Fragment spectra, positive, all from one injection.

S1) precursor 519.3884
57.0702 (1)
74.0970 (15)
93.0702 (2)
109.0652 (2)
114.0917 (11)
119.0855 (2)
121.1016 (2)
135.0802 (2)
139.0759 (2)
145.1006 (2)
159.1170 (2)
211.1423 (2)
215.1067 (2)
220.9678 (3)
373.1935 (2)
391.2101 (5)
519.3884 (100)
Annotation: Ion C27H52N4NaO4+, likely [M+Na]+ of C27H52N4O4; structure open. Likely class: Fatty Acyls. Another ion of the same compound would help confirm this. Elutes at 386 s.

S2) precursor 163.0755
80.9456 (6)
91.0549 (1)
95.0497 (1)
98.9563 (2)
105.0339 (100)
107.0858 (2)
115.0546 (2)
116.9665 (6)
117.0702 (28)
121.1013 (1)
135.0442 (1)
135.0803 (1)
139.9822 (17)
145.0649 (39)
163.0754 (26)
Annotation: Ion formula C10H11O2+; adduct and structure open. Elutes at 382 s.

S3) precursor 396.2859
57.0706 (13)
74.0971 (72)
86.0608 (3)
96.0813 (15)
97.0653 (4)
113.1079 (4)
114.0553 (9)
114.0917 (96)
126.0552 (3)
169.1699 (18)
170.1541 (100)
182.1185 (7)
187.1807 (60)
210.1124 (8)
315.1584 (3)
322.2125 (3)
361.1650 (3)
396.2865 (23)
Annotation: Ion formula probably C21H38N3O4+. Elutes at 352 s.

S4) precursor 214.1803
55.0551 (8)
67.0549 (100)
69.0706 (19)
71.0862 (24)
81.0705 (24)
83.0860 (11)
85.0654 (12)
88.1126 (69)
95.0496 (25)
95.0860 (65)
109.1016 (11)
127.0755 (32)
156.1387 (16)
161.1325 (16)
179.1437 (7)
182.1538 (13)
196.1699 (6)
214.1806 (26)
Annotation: Ion formula C12H24NO2+; adduct and structure open. Elutes at 389 s.

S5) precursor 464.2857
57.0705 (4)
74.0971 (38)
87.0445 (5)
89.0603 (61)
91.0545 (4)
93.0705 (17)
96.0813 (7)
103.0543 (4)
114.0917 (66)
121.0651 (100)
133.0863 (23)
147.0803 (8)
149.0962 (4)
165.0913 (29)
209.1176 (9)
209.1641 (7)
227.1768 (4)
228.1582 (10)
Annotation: Main product ions: 209.1176 C12H17O3+, 165.0913 C10H13O2+, 133.0863 C6H13O3+, 121.0651 C8H9O+, 93.0705 C7H9+, 89.0603 C4H9O2+. Ion formula C22H42NO9+; adduct and structure open. Likely class: Phenol ethers. Elutes at 369 s.

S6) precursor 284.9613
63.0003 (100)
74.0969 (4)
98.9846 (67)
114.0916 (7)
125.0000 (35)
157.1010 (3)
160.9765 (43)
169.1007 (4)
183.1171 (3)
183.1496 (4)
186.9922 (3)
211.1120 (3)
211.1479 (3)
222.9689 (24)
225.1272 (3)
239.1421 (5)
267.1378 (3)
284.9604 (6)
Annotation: C6H12Cl3O4P, seen as [M+H]+. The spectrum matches Tris(2-chloroethyl) phosphate, O=P(OCCCl)(OCCCl)OCCCl (MSI level 2). (Organic acids and derivatives / Organic phosphoric acids and derivatives). Elutes at 400 s.

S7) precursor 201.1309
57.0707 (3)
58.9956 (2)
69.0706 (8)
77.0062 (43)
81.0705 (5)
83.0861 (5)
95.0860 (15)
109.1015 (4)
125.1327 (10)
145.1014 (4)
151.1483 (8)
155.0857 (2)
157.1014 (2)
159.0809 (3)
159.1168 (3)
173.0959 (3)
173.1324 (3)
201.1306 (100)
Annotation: Ion formula C11H21OS+; adduct and structure open. Elutes at 375 s.

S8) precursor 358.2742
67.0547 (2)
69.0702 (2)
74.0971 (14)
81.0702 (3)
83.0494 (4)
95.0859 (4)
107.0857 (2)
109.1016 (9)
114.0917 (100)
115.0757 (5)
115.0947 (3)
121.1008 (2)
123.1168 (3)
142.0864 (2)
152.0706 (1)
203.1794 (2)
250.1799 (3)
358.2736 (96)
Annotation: Peaks explained: 115.0757 C6H11O2+, 114.0917 C6H12NO+, 109.1016 C8H13+, 74.0971 C4H12N+. Ion C23H36NO2+, likely [M+H]+ of C23H35NO2; structure open. Elutes at 394 s.

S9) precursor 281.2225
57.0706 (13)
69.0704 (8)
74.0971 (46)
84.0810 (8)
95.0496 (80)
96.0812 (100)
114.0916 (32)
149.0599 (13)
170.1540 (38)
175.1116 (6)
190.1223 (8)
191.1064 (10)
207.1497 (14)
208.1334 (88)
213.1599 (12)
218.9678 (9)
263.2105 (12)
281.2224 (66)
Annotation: Ion formula C16H29N2O2+; adduct and structure open. Elutes at 397 s.

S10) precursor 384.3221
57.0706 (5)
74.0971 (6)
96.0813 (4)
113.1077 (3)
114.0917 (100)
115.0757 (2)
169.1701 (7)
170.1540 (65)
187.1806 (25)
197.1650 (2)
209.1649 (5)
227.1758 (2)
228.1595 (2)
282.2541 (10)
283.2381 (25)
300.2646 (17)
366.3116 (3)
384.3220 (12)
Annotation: Ion C21H42N3O3+, likely [M+H]+ of C21H41N3O3; structure open. Likely class: Fatty Acyls. Elutes at 377 s.

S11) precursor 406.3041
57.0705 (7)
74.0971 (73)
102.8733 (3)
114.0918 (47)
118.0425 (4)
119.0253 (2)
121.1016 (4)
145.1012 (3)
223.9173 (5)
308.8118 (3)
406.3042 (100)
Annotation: Ion C21H41N3NaO3+, likely [M+Na]+ of C21H41N3O3; structure open. Likely class: Fatty Acyls. Another ion of the same compound would help confirm this. Elutes at 378 s.

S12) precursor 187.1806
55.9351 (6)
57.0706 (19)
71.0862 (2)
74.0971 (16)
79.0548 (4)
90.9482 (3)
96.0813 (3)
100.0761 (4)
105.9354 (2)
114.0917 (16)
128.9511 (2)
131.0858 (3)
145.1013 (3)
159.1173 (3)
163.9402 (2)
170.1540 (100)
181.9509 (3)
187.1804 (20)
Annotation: Ion C10H23N2O+, likely [M+H]+ of C10H22N2O; structure open. Elutes at 366 s.

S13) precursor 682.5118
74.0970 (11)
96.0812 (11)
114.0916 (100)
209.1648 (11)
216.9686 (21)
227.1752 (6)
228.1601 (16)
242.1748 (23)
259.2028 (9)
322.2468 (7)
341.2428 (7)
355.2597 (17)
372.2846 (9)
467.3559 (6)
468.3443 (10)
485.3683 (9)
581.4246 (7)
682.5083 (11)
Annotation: Ion C36H68N5O7+, likely [M+H]+ of C36H67N5O7; structure open. Likely class: Fatty Acyls. Elutes at 393 s.

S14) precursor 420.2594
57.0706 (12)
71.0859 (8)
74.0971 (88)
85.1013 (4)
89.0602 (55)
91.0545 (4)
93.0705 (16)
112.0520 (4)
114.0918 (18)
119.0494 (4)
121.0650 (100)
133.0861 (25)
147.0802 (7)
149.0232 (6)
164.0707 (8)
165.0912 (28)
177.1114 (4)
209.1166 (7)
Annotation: Main product ions: 165.0912 C10H13O2+, 133.0861 C6H13O3+, 121.0650 C8H9O+, 89.0602 C4H9O2+. Ion formula C20H38NO8+; adduct and structure open. Likely class: Phenol ethers. Elutes at 361 s.

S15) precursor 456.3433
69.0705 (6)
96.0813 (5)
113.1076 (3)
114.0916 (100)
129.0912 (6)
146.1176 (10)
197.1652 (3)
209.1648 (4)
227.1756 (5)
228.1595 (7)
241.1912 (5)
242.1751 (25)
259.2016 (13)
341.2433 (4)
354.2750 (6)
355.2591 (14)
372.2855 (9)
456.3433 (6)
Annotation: Ion C24H46N3O5+, likely [M+H]+ of C24H45N3O5; structure open. Likely class: Fatty Acyls. Elutes at 379 s.

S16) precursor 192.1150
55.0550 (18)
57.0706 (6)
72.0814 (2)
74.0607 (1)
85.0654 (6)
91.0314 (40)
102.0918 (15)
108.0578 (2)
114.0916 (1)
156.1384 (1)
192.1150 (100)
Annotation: Ion C9H19ClNO+, likely [M+H]+ of C9H18ClNO; structure open. Elutes at 367 s.
Chance of each structure for C9H18ClNO [M+H]+: N-(4-chlorobutyl)pentanamide, CCCCC(=O)NCCCCCl 0.43; N-(4-chlorobutyl)-3-methylbutanamide, CC(C)CC(=O)NCCCCCl 0.18; not listed 0.39

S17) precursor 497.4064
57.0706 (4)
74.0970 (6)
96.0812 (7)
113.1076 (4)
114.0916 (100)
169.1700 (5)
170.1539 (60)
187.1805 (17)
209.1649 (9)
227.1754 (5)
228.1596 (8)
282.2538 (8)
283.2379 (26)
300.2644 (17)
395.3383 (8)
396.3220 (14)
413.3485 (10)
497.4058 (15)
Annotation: Fragments: 187.1805 C10H23N2O+, 170.1539 C10H20NO+, 114.0916 C6H12NO+. Ion C27H53N4O4+, likely [M+H]+ of C27H52N4O4; structure open. Likely class: Fatty Acyls. Elutes at 385 s.

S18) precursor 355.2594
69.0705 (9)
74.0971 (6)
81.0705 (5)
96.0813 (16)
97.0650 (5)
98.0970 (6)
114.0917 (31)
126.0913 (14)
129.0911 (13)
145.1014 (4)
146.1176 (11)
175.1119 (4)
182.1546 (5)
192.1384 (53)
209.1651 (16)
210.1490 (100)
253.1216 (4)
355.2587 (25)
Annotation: Ion C19H35N2O4+, likely [M+H]+ of C19H34N2O4; structure open. Elutes at 373 s.
Chance of each structure for C19H34N2O4 [M+H]+: COC(=O)CCCCCNC(=O)CCCCCN1CCCCCC1=O (in silico) 0.10; not listed 0.90

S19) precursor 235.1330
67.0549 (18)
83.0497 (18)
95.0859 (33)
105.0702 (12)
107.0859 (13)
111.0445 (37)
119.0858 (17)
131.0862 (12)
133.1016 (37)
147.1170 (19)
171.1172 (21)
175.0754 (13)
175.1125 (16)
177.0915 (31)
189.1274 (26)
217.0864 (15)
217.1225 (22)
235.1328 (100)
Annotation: Ion formula C14H19O3+; adduct and structure open. Elutes at 383 s.

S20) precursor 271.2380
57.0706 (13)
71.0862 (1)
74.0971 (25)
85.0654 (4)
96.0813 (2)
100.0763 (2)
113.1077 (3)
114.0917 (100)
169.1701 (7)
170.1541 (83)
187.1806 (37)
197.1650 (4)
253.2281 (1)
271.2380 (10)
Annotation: Ion formula C15H31N2O2+; adduct and structure open. Likely class: Fatty Acyls. Elutes at 366 s.

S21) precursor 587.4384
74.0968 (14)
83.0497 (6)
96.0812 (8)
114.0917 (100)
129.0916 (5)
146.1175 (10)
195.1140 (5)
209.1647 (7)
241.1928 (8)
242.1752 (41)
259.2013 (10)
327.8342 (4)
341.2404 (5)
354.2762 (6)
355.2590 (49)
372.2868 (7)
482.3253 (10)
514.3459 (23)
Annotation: Ion C30H59N4O7+, likely [M+NH4]+ of C30H55N3O7; structure open. Elutes at 357 s.

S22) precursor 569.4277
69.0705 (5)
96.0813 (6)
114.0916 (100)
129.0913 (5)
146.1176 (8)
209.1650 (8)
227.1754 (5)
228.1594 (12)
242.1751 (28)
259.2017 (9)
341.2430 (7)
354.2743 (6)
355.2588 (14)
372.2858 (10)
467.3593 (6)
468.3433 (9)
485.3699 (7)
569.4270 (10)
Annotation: Ion C30H57N4O6+, likely [M+H]+ of C30H56N4O6; structure open. Likely class: Fatty Acyls. Elutes at 387 s.
Chance of each structure for C30H56N4O6 [M+H]+: CCCCC(=O)NCCCCCC(=O)NCCCCCC(=O)NCCCCCC(=O)NCCCCCC(=O)OC (in silico) 0.14; not listed 0.86

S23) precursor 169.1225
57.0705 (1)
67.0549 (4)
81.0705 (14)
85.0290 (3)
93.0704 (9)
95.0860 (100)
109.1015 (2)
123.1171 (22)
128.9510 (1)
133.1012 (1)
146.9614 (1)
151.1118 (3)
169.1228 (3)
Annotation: Main product ions: 123.1171 C9H15+, 95.0860 C7H11+, 93.0704 C7H9+, 81.0705 C6H9+. Ion formula C10H17O2+; adduct and structure open. Elutes at 412 s.

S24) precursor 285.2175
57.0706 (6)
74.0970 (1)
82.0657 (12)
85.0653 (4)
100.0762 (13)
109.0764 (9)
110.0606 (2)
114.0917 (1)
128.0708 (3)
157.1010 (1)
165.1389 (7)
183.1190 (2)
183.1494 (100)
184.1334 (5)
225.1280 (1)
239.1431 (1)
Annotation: Ion formula probably C15H29N2O3+. Elutes at 415 s.

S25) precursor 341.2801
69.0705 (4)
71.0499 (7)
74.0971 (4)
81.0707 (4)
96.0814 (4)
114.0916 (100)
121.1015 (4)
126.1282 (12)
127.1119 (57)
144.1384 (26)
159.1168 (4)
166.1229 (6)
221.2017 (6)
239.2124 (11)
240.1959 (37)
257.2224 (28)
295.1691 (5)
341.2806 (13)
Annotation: Main product ions: 240.1959 C14H26NO2+, 127.1119 C8H15O+, 114.0916 C6H12NO+. Ion C19H37N2O3+, likely [M+H]+ of C19H36N2O3; structure open. Elutes at 402 s.

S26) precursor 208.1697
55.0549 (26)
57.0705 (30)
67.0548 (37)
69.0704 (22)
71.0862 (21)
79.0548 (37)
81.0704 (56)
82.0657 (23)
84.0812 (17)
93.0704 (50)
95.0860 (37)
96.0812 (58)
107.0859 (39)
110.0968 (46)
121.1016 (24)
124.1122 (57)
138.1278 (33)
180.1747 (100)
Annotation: Ion formula C13H22NO+; adduct and structure open. Elutes at 406 s.

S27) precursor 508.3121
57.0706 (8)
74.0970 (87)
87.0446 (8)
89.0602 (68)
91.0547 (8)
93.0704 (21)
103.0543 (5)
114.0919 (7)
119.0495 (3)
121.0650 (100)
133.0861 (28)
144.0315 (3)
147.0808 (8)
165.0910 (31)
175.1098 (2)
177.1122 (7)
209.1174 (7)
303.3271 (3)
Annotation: Fragment formulas: 165.0910 C10H13O2+, 121.0650 C8H9O+, 89.0602 C4H9O2+. Ion formula C24H46NO10+; adduct and structure open. Likely class: Phenol ethers. Elutes at 375 s.

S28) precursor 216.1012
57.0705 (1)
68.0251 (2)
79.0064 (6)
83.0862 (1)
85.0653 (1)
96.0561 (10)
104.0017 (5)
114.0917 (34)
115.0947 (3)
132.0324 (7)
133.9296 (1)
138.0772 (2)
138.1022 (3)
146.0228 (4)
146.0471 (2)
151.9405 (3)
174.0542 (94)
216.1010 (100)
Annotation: Ion formula C8H15ClN5+; adduct and structure open. Likely class: Triazines. Possibly formed in the source. Elutes at 407 s.

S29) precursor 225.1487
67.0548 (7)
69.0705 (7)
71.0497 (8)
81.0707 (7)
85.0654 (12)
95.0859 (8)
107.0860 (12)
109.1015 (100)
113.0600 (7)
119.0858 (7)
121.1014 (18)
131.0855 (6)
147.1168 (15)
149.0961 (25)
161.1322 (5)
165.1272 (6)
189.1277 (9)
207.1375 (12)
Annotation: Peaks explained: 149.0961 C10H13O+, 109.1015 C8H13+, 107.0860 C8H11+. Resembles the [M+H-H2O]+ spectrum of 3-hydroxy-4-decenoic acid (CCCCCC=CC(O)CC(=O)O, m/z 169.1223); the precursor differs by +C3H4O. (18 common, 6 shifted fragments) Ion formula C13H21O3+. The scaffold is a hypothesis. Elutes at 379 s.

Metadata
Source given for the study: environmental samples
MS platform: Q Exactive HF
Preparation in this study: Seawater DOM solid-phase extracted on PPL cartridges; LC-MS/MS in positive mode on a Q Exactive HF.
Sample: material: seawater dissolved organic matter; method: LC-MS/MS positive mode, Q Exactive HF; extract: PPL solid-phase extraction; setting: incubation experiment E1
Dataset: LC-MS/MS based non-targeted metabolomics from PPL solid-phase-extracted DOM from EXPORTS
